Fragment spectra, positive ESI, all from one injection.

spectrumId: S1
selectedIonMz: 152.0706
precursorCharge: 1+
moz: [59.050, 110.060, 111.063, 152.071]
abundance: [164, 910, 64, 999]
assignment: ["C3H7O+ loss of C5H3NO", "C6H8NO+ loss of C2H2O", null, "C8H10NO2+ (precursor)"]
Ion formula C8H10NO2+; adduct and structure open. Elutes at 0.7 min.

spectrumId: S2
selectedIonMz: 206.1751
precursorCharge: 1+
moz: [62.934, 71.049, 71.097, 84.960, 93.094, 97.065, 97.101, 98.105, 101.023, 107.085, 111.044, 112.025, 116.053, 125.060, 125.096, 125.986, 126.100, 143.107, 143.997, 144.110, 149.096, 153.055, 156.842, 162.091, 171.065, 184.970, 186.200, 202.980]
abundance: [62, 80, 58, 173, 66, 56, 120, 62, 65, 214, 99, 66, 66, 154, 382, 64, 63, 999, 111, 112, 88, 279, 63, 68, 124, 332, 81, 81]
assignment: [null, "C4H7O+ loss of C6H17NO2", null, null, null, "C6H9O+ loss of C4H15NO2", "C7H13+ loss of C3H11NO3", null, null, "C8H11+ loss of C2H13NO3", null, null, null, null, "C8H13O+ loss of C2H11NO2", null, null, "C8H15O2+ loss of C2H9NO", null, null, null, null, null, null, null, null, null, null]
Ion C10H24NO3+, likely [M+NH4]+ of C10H20O3; structure open. Elutes at 0.9 min.

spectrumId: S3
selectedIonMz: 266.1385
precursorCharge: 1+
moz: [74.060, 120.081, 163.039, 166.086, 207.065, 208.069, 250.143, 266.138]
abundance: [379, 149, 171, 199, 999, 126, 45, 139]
assignment: ["C3H8NO+ loss of C11H12O3", "C8H10N+ loss of C6H10O4", "C9H7O3+ loss of C5H13NO", "C9H12NO2+ loss of C5H8O2", "C11H11O4+ loss of C3H9N", null, null, "C14H20NO4+ (precursor)"]
Ion formula C14H20NO4+; adduct and structure open. Elutes at 1.0 min.

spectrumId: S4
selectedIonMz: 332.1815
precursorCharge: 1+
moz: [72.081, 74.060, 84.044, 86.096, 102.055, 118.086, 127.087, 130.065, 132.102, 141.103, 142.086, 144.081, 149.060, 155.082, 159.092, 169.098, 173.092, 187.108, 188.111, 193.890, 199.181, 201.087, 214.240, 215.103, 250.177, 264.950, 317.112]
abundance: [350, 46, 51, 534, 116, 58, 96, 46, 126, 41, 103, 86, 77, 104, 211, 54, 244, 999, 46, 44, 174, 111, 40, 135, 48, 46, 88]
assignment: ["C4H10N+", "C3H8NO+", "C4H6NO+", "C5H12N+", "C4H8NO2+", "C5H12NO2+", "C6H11N2O+", "C9H8N+", "C6H14NO2+", "C7H13N2O+ loss of C7H13NO5", "C7H12NO2+ loss of C7H14N2O4", "C10H10N+ loss of C4H16N2O6", "C9H9O2+ loss of C5H17N3O4", "C7H11N2O2+ loss of C7H15NO4", "C10H11N2+ loss of C4H15NO6", "C8H13N2O2+ loss of C6H13NO4", "C7H13N2O3+ loss of C7H13NO3", "C8H15N2O3+ loss of C6H11NO3", null, null, "C11H23N2O+ loss of C3H3NO5", "C8H13N2O4+ loss of C6H13NO2", null, "C9H15N2O4+ loss of C5H11NO2", "C10H24N3O4+ loss of C4H2O2", null, null]
Ion C14H26N3O6+, likely [M+H]+ of C14H25N3O6; structure open. Elutes at 1.0 min.
Ranked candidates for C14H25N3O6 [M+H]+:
Asp-Val-Val, CC(C)C(NC(=O)C(NC(=O)C(N)CC(=O)O)C(C)C)C(=O)O, p=14%
not listed, p=86%

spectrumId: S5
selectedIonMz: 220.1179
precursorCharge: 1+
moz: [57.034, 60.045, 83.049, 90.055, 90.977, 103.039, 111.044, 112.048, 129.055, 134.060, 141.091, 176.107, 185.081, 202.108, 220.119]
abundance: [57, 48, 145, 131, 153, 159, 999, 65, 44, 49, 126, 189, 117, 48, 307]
assignment: ["C3H5O+ loss of C6H13NO4", null, "C5H7O+ loss of C4H11NO4", null, null, "C4H7O3+ loss of C5H11NO2", "C6H7O2+ loss of C3H11NO3", null, "C6H9O3+ loss of C3H9NO2", null, "C8H13O2+ loss of CH5NO3", null, "C9H13O4+ loss of H2O + NH3", "C9H16NO4+ loss of H2O", "C9H18NO5+ (precursor)"]
Ion formula C9H18NO5+; adduct and structure open. Elutes at 0.7 min.

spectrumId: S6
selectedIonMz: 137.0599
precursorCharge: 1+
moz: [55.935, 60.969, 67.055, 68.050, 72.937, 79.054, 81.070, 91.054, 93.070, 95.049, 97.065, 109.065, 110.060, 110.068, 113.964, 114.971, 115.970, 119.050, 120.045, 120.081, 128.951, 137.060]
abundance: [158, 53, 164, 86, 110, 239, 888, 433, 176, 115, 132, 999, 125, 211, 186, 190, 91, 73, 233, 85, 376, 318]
assignment: [null, null, "C5H7+ loss of C3H2O2", null, null, "C6H7+ loss of C2H2O2", "C6H9+ loss of C2O2", "C7H7+ loss of CH2O2", "C7H9+ loss of CO2", "C6H7O+ loss of C2H2O", null, "C7H9O+ loss of CO", null, null, null, null, null, "C8H7O+ loss of H2O", null, null, null, "C8H9O2+ (precursor)"]
Ion formula C8H9O2+; adduct and structure open. Elutes at 1.4 min.

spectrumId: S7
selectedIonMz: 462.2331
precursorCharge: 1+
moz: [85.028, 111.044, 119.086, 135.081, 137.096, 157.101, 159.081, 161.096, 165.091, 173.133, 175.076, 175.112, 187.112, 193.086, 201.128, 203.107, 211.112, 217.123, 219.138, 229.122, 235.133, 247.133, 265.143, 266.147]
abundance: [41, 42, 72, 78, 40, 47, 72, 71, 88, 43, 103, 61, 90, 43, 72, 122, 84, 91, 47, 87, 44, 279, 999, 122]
assignment: ["C4H5O2+", "C6H7O2+", "C9H11+", "C9H11O+", "C9H13O+", "C12H13+", "C11H11O+", "C11H13O+", "C10H13O2+", "C13H17+", "C11H11O2+", "C12H15O+", "C13H15O+", "C11H13O3+", "C14H17O+", "C13H15O2+", "C15H15O+", "C14H17O2+", "C14H19O2+", "C15H17O2+", "C14H19O3+", "C15H19O3+", "C15H21O4+ loss of C6H15NO6", null]
Ion C21H36NO10+, likely [M+NH4]+ of C21H32O10; structure open. Class: Prenol lipids. Elutes at 1.8 min.
Ranked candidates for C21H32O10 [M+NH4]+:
dihydrophaseic acid 4-O-glucoside, CC(C=CC1(O)C2(C)COC1(C)CC(OC1OC(CO)C(O)C(O)C1O)C2)=CC(=O)O, p=27%
CC1C2(OC3OC(CO)C(O)C(O)C3O)CC34CC(=O)OC3(CC(O)C4C)C1(C)CO2, p=5%
not listed, p=68%

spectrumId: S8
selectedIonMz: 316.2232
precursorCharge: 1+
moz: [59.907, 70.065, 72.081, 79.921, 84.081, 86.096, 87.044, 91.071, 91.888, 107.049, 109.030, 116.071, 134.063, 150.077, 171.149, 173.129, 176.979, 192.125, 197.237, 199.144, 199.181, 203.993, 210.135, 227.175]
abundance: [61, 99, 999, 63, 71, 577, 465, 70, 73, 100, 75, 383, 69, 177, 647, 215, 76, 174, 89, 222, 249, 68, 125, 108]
assignment: [null, "C4H8N+", "C4H10N+", null, "C5H10N+", "C5H12N+", "C4H7O2+", null, null, "C7H7O+", null, "C5H10NO2+", null, null, "C9H19N2O+ loss of C6H11NO3", "C8H17N2O2+ loss of C7H13NO2", null, null, null, "C10H19N2O2+ loss of C5H11NO2", "C11H23N2O+ loss of C4H7NO3", null, null, "C12H23N2O2+ loss of C3H7NO2"]
Ion C15H30N3O4+, likely [M+H]+ of C15H29N3O4; structure open. Elutes at 1.9 min.
Ranked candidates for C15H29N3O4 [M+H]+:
CC(C)C(N)C(=O)NC(C(=O)NC(C(=O)O)C(C)C)C(C)C, p=30%
not listed, p=70%

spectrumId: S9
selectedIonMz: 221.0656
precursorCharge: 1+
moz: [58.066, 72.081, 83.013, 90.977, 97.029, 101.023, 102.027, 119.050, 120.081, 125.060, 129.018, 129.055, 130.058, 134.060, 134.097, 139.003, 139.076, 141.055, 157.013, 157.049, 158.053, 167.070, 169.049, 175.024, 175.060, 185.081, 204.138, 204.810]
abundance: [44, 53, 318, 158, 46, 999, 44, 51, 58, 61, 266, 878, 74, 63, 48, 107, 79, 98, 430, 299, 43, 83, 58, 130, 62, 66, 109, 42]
assignment: [null, null, "C4H3O2+ loss of C4H10O5", null, "C5H5O2+ loss of C3H8O5", "C4H5O3+ loss of C4H8O4", null, null, null, "C7H9O2+ loss of CH4O5", "C5H5O4+ loss of C3H8O3", "C6H9O3+ loss of C2H4O4", null, null, null, null, null, "C7H9O3+ loss of CH4O4", "C6H5O5+ loss of C2H8O2", "C7H9O4+ loss of CH2O2 + H2O", null, null, null, "C6H7O6+ loss of C2H6O", "C7H11O5+ loss of CH2O2", null, null, null]
Ion C8H13O7+, likely [M+H]+ of C8H12O7; structure open. Elutes at 0.9 min.
Ranked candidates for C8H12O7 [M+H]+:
2-(2-ethoxy-1-hydroxy-2-oxoethyl)butanedioic acid, CCOC(=O)C(O)C(CC(=O)O)C(=O)O, p=17%
2-(2-ethoxy-2-oxoethyl)-3-hydroxybutanedioic acid, CCOC(=O)CC(C(=O)O)C(O)C(=O)O, p=14%
2-(2-ethoxy-2-oxoethyl)-2-hydroxybutanedioic acid, CCOC(=O)CC(O)(CC(=O)O)C(=O)O, p=4%
2-ethoxycarbonyl-2-(1-hydroxyethyl)propanedioic acid, CCOC(=O)C(C(=O)O)(C(=O)O)C(C)O, p=4%
not listed, p=61%

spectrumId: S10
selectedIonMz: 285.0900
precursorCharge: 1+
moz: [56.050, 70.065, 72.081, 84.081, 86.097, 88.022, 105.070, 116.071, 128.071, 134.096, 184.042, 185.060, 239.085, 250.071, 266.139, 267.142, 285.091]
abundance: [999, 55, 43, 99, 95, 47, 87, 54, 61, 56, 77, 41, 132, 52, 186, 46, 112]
assignment: ["C3H6N+", "C4H8N+", "C4H10N+", "C5H10N+", "C5H12N+ loss of C7H5NO4S", "C3H6NS+ loss of C9H11NO4", "C8H9+ loss of C4H8N2O4S", "C5H10NO2+ loss of C7H7NO2S", "C6H10NO2+ loss of C6H7NO2S", "C9H12N+ loss of C3H5NO4S", "C8H10NO2S+ loss of C4H7NO2", null, "C11H15N2O2S+ loss of CH2O2", null, null, null, "C12H17N2O4S+ (precursor)"]
Ion C12H17N2O4S+, likely [M+H]+ of C12H16N2O4S; structure open. Class: Carboxylic acids and derivatives. Elutes at 0.7 min.
Ranked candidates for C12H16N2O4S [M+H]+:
CC(=O)Nc1ccc(O)c(SCCC(N)C(=O)O)c1 (in silico), p=22%
not listed, p=78%

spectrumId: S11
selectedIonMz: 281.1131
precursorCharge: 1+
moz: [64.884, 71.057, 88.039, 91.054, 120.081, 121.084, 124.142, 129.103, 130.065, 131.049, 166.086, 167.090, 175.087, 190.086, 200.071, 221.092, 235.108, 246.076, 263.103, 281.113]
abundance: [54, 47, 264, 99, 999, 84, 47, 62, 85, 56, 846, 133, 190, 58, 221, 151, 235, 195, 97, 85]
assignment: [null, null, "C3H6NO2+ loss of C10H11NO3", "C7H7+ benzyl/tropylium", "C8H10N+ phenylalanine immonium", null, null, null, "C9H8N+ loss of C4H9NO5", "C9H7O+ loss of C4H10N2O4", "C9H12NO2+ loss of C4H5NO3", null, "C10H11N2O+ loss of C3H6O4", "C11H12NO2+ loss of C2H5NO3", "C12H10NO2+ loss of CH7NO3", "C11H13N2O3+ from *C(N)C(O)=NC(Cc1ccccc1)C(=O)O", "C12H15N2O3+ loss of CH2O2", "C13H12NO4+ loss of H2O + NH3", "C13H15N2O4+ loss of H2O", "C13H17N2O5+ (precursor)"]
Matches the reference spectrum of Asp-Phe. Formula C13H16N2O5, ion [M+H]+, structure NC(CC(=O)O)C(O)=NC(Cc1ccccc1)C(=O)O. Compound class: Carboxylic acids and derivatives. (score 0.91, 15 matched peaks). Elutes at 1.1 min.

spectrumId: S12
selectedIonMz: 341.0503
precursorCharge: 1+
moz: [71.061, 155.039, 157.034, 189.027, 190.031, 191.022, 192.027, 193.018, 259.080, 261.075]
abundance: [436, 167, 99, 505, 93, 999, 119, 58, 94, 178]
Unassigned. Elutes at 0.7 min.

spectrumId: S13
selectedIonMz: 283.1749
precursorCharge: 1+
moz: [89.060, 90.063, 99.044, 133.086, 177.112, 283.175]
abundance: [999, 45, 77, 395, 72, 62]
assignment: ["C4H9O2+ loss of C8H18O5", null, "C5H7O2+ loss of C7H20O5", "C6H13O3+ loss of C6H14O4", "C8H17O4+ loss of C4H10O3", "C12H27O7+ (precursor)"]
Ion formula C12H27O7+; adduct and structure open. Class: Organooxygen compounds. Elutes at 1.9 min.

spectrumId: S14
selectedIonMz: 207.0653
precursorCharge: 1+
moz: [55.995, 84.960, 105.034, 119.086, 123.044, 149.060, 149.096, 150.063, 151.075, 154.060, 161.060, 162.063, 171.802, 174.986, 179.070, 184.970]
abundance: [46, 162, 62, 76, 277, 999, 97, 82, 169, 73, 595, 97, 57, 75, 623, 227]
assignment: [null, null, "C7H5O+ loss of C4H6O3", "C9H11+ loss of C2O4", "C7H7O2+ loss of C4H4O2", "C9H9O2+ loss of C2H2O2", null, null, "C9H11O2+ loss of C2O2", null, "C10H9O2+ loss of CH2O2", null, null, null, "C10H11O3+ loss of CO", null]
Ion formula C11H11O4+; adduct and structure open. Elutes at 1.7 min.

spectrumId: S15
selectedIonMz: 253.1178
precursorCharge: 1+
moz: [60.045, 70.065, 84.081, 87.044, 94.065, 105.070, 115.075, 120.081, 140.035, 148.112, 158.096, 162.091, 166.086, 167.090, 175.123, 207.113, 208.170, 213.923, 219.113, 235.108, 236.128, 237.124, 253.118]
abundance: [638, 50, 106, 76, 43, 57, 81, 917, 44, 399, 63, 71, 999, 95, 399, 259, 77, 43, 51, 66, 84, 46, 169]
assignment: ["C2H6NO+ loss of C10H11NO3", "C4H8N+ loss of C8H9NO4", "C5H10N+ loss of C7H7NO4", null, null, "C8H9+ loss of C4H8N2O4", null, "C8H10N+ loss of C4H7NO4", null, null, null, "C10H12NO+ loss of C2H5NO3", "C9H12NO2+ loss of C3H5NO2", null, null, "C11H15N2O2+ loss of CH2O2", null, null, null, "C12H15N2O3+ loss of H2O", null, null, "C12H17N2O4+ (precursor)"]
[M+H]+ of C12H16N2O4. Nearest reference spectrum Ser-phe, NC(CO)C(=O)NC(Cc1ccccc1)C(=O)O; the fit is partial, so an isomer is as likely. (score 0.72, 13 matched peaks). Elutes at 0.8 min.

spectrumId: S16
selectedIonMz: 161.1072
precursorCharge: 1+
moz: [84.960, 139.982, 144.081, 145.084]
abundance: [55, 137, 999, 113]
assignment: [null, null, "C10H10N+ loss of NH3", null]
Ion C10H13N2+, likely [M+H]+ of C10H12N2; structure open. Class: Indoles and derivatives. Elutes at 1.4 min.
Ranked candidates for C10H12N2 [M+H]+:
Tryptamine, NCCc1c[nH]c2ccccc12, p=38%
1-(1H-indol-3-yl)ethanamine, CC(N)c1c[nH]c2ccccc12, p=3%
not listed, p=59%

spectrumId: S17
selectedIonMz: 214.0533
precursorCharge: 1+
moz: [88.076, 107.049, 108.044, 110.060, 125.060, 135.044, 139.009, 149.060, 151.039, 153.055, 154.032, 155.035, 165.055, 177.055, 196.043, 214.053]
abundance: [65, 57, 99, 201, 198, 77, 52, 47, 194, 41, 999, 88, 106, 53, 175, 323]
assignment: [null, "C7H7O+ loss of C2H5NO2S", "C6H6NO+ loss of C3H6O2S", "C6H8NO+ loss of C3H4O2S", "C7H9O2+ loss of C2H3NOS", "C8H7O2+ loss of CH5NOS", null, "C9H9O2+ loss of H3NOS", "C8H7O3+ loss of CH5NS", "C8H9O3+ loss of CH3NS", "C7H8NOS+ loss of C2H4O2", null, "C9H9O3+ loss of H3NS", null, "C9H10NO2S+ loss of H2O", "C9H12NO3S+ (precursor)"]
Tentative composition C9H12NO3S+. Elutes at 1.0 min.

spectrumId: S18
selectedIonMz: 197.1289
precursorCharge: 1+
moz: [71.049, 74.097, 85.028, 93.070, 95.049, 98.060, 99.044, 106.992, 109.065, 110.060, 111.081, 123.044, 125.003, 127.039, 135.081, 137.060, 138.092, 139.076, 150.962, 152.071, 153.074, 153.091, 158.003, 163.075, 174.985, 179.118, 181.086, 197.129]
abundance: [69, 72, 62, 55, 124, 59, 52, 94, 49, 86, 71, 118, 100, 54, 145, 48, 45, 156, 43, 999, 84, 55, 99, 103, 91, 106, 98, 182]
assignment: ["C4H7O+ loss of C6H10N2O", "C4H12N+ loss of C6H5NO2", "C4H5O2+ loss of C6H12N2", "C7H9+ loss of C3H8N2O2", "C6H7O+ loss of C4H10N2O", "C5H8NO+ loss of C5H9NO", "C5H7O2+ loss of C5H10N2", null, "C7H9O+ loss of C3H8N2O", "C6H8NO+ loss of C4H9NO", "C7H11O+ loss of C3H6N2O", "C7H7O2+ loss of C3H10N2", null, null, "C9H11O+ loss of CH6N2O", "C8H9O2+ loss of C2H8N2", "C8H12NO+ loss of C2H5NO", "C8H11O2+ loss of C2H6N2", null, "C8H10NO2+ loss of C2H7N", null, "C9H13O2+ loss of CH4N2", null, null, null, "C10H15N2O+ loss of H2O", null, "C10H17N2O2+ (precursor)"]
Ion formula C10H17N2O2+; adduct and structure open. Elutes at 0.7 min.
Ranked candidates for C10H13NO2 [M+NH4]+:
phenacetin, CCOc1ccc(NC(C)=O)cc1, p=11%
not listed, p=89%

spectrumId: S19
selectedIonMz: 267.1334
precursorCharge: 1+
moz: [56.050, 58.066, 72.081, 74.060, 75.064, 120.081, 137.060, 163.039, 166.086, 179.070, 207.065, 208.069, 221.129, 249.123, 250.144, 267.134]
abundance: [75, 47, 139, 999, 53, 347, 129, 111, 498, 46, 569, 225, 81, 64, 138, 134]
assignment: ["C3H6N+", "C3H8N+", "C4H10N+ loss of C9H9NO4", "C3H8NO+ loss of C10H11NO3", null, "C8H10N+ loss of C5H9NO4", "C8H9O2+ loss of C5H10N2O2", null, "C9H12NO2+ loss of C4H7NO2", null, null, null, "C12H17N2O2+ loss of CH2O2", "C13H17N2O3+ loss of H2O", null, "C13H19N2O4+ (precursor)"]
C13H18N2O4, [M+H]+: H-Thr-Phe-OH or an isomer (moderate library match). CC(O)C(N)C(=O)NC(Cc1ccccc1)C(=O)O. Compound class: Organic acids and derivatives > Carboxylic acids and derivatives. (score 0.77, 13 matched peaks). Elutes at 1.0 min.

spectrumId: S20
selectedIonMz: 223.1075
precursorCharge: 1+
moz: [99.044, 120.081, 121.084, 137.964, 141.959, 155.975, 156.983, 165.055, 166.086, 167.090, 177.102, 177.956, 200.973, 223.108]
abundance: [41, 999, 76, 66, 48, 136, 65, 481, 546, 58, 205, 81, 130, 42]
assignment: ["C5H7O2+ loss of C6H8N2O", "C8H10N+ loss of C3H5NO3", null, null, null, null, null, "C9H9O3+ loss of C2H6N2", "C9H12NO2+ loss of C2H3NO", null, "C10H13N2O+ loss of CH2O2", null, null, "C11H15N2O3+ (precursor)"]
[M+H]+ of C11H14N2O3: Glycyl-phenylalanine, NCC(=O)NC(Cc1ccccc1)C(=O)O, or an isomer much like it. Class: Carboxylic acids and derivatives. Elutes at 0.9 min.
Ranked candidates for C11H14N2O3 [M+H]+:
Glycyl-phenylalanine, NCC(=O)NC(Cc1ccccc1)C(=O)O, p=95%
not listed, p=5%

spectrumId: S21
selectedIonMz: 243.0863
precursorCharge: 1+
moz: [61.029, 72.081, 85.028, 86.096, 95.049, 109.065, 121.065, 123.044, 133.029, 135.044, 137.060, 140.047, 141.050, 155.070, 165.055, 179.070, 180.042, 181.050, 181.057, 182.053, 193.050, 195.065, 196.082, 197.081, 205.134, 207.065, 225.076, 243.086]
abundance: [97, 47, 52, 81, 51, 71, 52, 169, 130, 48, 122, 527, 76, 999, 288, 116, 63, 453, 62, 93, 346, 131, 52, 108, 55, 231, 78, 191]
assignment: ["C2H5O2+ loss of C9H10O4", null, "C4H5O2+ loss of C7H10O4", null, "C6H7O+ loss of C5H8O5", "C7H9O+ loss of C4H6O5", "C8H9O+ loss of C3H6O5", "C7H7O2+ loss of C4H8O4", "C8H5O2+ loss of C3H10O4", "C8H7O2+ loss of C3H8O4", "C8H9O2+ loss of C3H6O4", "C7H8O3+•", null, "C8H11O3+ loss of C3H4O3", "C9H9O3+ loss of C2H6O3", "C10H11O3+ loss of CH2O2 + H2O", null, "C9H9O4+ loss of C2H6O2", null, null, "C10H9O4+ loss of CH6O2", "C10H11O4+ loss of CH4O2", null, "C10H13O4+ loss of CH2O2", null, "C11H11O4+ loss of 2 H2O", "C11H13O5+ loss of H2O", "C11H15O6+ (precursor)"]
Ion C11H15O6+, likely [M+H]+ of C11H14O6; structure open. Class: Organooxygen compounds. Elutes at 1.3 min.
Ranked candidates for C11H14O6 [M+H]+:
2,3-dihydroxy-1-(4-hydroxy-3,5-dimethoxyphenyl)propan-1-one, COc1cc(C(=O)C(O)CO)cc(OC)c1O, p=48%
methyl 2-hydroxy-2-(4-hydroxy-3,5-dimethoxyphenyl)acetate, COC(=O)C(O)c1cc(OC)c(O)c(OC)c1, p=4%
not listed, p=48%

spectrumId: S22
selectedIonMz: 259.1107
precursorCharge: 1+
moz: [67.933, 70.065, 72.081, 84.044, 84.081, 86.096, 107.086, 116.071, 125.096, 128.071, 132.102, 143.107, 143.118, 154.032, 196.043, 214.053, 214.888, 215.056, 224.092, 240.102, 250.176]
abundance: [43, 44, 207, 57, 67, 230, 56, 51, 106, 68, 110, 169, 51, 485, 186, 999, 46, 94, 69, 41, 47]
assignment: [null, "C4H8N+ loss of C7H11NO3S", "C4H10N+ loss of C7H9NO3S", "C4H6NO+ loss of C7H13NO2S", "C5H10N+ loss of C6H9NO3S", "C5H12N+ loss of C6H7NO3S", "C8H11+ loss of C3H8N2O3S", "C5H10NO2+ loss of C6H9NOS", "C8H13O+ loss of C3H6N2O2S", "C6H10NO2+ loss of C5H9NOS", "C6H14NO2+ loss of C5H5NOS", "C8H15O2+ loss of C3H4N2OS", "C7H15N2O+ loss of C4H4O2S", "C7H8NOS+ loss of C4H11NO2", "C9H10NO2S+ loss of C2H9NO", "C9H12NO3S+ loss of C2H7N", null, null, null, null, null]
Ion formula C11H19N2O3S+; adduct and structure open. Elutes at 1.0 min.

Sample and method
Organism: Homo sapiens
Mass spectrometer: Q Exactive
Material: stool
Clinical group: schizophrenia
Method: positive mode, Q Exactive
Dataset: Schizophrenia and aging study
MassIVE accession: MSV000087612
